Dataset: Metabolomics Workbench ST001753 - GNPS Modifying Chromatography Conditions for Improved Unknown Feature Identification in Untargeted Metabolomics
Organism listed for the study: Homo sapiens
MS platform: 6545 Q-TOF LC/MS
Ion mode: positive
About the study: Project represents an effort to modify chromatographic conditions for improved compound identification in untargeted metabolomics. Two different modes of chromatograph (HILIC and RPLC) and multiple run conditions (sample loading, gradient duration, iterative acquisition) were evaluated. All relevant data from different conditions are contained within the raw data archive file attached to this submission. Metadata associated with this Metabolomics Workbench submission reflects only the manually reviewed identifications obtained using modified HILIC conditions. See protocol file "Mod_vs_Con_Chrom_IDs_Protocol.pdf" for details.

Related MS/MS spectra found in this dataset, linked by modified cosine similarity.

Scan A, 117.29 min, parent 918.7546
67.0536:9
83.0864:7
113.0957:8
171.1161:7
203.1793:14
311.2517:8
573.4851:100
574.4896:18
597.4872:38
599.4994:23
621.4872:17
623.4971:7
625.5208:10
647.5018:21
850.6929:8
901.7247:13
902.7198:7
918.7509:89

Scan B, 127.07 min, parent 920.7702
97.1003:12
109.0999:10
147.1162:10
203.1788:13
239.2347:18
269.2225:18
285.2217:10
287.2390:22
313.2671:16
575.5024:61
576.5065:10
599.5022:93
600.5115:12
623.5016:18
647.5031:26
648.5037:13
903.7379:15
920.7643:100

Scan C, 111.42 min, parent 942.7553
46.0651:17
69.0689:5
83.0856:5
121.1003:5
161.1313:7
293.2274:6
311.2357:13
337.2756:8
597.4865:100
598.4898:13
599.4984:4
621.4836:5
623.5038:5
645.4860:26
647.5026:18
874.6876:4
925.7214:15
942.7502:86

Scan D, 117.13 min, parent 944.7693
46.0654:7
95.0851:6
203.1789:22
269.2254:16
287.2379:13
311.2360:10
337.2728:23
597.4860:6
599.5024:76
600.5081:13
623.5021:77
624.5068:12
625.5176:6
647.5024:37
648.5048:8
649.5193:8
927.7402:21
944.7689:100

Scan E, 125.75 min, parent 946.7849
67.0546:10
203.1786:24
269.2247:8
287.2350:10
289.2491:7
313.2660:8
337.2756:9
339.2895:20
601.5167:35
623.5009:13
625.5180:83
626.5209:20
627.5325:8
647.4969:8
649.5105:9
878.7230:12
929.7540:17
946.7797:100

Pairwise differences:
D - A: 26.0147 (+C2H2)
D - B: 23.9991 (+C2)
D - C: 2.0140 (+H2)
E - D: 2.0155 (+H2)

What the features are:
D: [M+NH4]+ of TG 58:10, C61H98O6 (rule-based lipid annotation). Only the total of carbons and double bonds is known.
A: triacylglycerol; TG 56:9; C59H96O6; [M+NH4]+. Only the total of carbons and double bonds is known.
B: Ion formula C59H102NO6+; adduct and structure open. Class: Glycerolipids. Estimated probability 1.00.
C: Ion formula C61H100NO6+; adduct and structure open.
E: triacylglycerol; TG 58:9; C61H100O6; [M+NH4]+.
